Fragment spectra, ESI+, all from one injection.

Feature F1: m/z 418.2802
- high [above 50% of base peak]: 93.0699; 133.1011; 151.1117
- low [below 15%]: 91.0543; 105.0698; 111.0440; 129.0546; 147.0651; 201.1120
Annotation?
Composition C21H40NO7+; not identified further. tR 554 s.

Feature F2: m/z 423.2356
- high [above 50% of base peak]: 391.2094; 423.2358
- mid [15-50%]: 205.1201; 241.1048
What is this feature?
Likely formula C21H36O7 ([M+Na]+, ion C21H36NaO7+). tR 555 s.

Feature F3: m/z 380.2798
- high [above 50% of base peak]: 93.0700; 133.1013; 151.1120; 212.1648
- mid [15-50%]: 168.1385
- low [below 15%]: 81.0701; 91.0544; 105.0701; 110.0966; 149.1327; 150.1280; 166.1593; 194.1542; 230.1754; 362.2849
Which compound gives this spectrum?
Composition C22H38NO4+; not identified further. Likely class: Fatty Acyls. tR 569 s.

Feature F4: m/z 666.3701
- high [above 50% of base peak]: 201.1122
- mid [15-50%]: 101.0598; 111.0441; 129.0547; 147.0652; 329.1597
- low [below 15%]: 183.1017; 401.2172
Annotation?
Likely formula C31H52O14 ([M+NH4]+, ion C31H56NO14+). tR 569 s.

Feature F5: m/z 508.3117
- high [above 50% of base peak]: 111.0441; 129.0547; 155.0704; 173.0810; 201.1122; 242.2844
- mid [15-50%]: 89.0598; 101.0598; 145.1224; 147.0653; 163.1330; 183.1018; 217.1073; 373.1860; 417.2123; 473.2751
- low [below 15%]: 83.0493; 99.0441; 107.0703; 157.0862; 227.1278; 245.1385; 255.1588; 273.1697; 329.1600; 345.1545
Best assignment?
Composition C24H46NO10+; not identified further. tR 585 s.

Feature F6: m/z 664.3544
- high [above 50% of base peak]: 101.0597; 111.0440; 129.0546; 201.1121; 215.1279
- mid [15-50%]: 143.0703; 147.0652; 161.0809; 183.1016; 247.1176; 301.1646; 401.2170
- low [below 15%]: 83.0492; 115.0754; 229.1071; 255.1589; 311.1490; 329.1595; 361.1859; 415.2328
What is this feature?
Likely formula C31H50O14 ([M+NH4]+, ion C31H54NO14+). Likely class: Carboxylic acids and derivatives. tR 592 s.

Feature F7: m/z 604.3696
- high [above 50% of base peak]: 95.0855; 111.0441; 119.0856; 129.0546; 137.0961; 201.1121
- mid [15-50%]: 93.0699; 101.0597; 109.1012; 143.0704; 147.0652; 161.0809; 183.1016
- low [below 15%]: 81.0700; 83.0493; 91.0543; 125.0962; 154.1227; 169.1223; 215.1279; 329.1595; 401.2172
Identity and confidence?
Likely formula C30H50O11 ([M+NH4]+, ion C30H54NO11+). tR 602 s.

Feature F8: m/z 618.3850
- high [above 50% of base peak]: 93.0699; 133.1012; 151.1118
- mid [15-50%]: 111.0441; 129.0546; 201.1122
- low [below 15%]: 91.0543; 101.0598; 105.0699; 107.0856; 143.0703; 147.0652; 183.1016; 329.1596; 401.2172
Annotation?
Likely formula C31H52O11 ([M+NH4]+, ion C31H56NO11+). tR 605 s.

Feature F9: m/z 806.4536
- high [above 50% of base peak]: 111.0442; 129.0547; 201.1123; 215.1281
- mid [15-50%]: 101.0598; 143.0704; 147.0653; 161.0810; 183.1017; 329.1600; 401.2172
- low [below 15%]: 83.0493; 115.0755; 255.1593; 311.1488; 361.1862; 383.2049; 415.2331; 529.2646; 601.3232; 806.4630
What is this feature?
Likely formula C39H64O16 ([M+NH4]+, ion C39H68NO16+). tR 609 s.

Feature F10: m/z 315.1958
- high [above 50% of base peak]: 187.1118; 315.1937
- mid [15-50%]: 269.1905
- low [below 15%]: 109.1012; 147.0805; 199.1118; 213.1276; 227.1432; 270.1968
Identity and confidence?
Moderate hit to 1,4a-dimethyl-9-oxo-7-propan-2-yl-3,4,10,10a-tetrahydro-2H-phenanthrene-1-carboxylic acid, CC(C)c1ccc2c(c1)C(=O)CC1C(C)(C(=O)O)CCCC21C; C20H26O3 as [M+H]+. The formula is firmer than the structure. tR 614 s.

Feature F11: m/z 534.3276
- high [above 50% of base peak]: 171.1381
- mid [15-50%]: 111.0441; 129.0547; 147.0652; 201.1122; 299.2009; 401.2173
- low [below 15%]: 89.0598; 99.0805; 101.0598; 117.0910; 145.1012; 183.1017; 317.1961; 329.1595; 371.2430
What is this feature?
Likely formula C26H44O10 ([M+NH4]+, ion C26H48NO10+). tR 618 s.

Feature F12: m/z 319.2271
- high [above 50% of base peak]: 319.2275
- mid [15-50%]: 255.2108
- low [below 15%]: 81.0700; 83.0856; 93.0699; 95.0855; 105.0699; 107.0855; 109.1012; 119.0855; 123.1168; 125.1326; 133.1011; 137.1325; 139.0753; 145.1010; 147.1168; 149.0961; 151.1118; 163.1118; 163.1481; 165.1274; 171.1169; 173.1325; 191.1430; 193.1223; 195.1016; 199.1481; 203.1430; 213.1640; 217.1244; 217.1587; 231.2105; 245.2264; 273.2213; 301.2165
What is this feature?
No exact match. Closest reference: 7-hydroxy-1,4a-dimethyl-9-oxo-7-propan-2-yl-2,3,4,4b,5,6,10,10a-octahydrophenanthrene-1-carboxylic acid, CC(C)C1(O)C=C2C(=O)CC3C(C)(C(=O)O)CCCC3(C)C2CC1 ([M+H-H2O]+ 317.2111), shifted by +2.0157 (+H2). That gives C20H31O3+. Suggests two more hydrogens (a reduced form). Treat the relationship as a lead only. tR 628 s.

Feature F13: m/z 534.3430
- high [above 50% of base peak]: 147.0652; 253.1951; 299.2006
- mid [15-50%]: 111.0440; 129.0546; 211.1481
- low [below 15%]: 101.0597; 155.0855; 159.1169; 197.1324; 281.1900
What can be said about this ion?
Ion formula probably C30H48NO7+. tR 636 s.

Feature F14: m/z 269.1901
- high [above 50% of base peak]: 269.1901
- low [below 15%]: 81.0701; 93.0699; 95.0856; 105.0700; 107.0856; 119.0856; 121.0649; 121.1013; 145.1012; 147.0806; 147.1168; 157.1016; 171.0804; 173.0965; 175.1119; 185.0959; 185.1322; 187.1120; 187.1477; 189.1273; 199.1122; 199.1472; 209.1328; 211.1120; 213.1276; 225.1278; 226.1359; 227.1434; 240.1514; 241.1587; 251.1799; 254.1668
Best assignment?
Composition C19H25O+; not identified further. tR 655 s.

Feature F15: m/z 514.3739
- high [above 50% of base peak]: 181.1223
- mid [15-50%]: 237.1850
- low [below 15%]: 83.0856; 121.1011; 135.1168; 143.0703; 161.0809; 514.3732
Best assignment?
Ion formula probably C28H52NO7+. tR 668 s.

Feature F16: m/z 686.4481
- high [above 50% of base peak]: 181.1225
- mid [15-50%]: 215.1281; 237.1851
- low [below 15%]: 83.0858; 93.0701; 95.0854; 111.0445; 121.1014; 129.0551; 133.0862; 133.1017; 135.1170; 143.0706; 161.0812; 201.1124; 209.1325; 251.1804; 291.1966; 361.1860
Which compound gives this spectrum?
Likely formula C36H60O11 ([M+NH4]+, ion C36H64NO11+). tR 676 s.

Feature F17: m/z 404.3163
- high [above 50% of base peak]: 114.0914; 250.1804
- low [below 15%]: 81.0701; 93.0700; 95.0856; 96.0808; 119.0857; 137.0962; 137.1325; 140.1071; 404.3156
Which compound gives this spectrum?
Composition C25H42NO3+; not identified further. tR 683 s.

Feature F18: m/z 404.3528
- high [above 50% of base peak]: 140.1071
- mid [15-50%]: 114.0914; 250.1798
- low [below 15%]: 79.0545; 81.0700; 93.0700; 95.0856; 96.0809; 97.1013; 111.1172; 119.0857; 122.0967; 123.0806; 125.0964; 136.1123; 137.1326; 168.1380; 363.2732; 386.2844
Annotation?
Composition C26H46NO2+; not identified further. tR 702 s.

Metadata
Source given for the study: environmental samples
Mass spectrometer: Q Exactive
Study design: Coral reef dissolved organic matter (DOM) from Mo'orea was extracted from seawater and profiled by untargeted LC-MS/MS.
Material: seawater DOM (PPL extract)
Setting: coral reef, Mo'orea
Method: Q Exactive LC-MS/MS, PPL extract
Dataset: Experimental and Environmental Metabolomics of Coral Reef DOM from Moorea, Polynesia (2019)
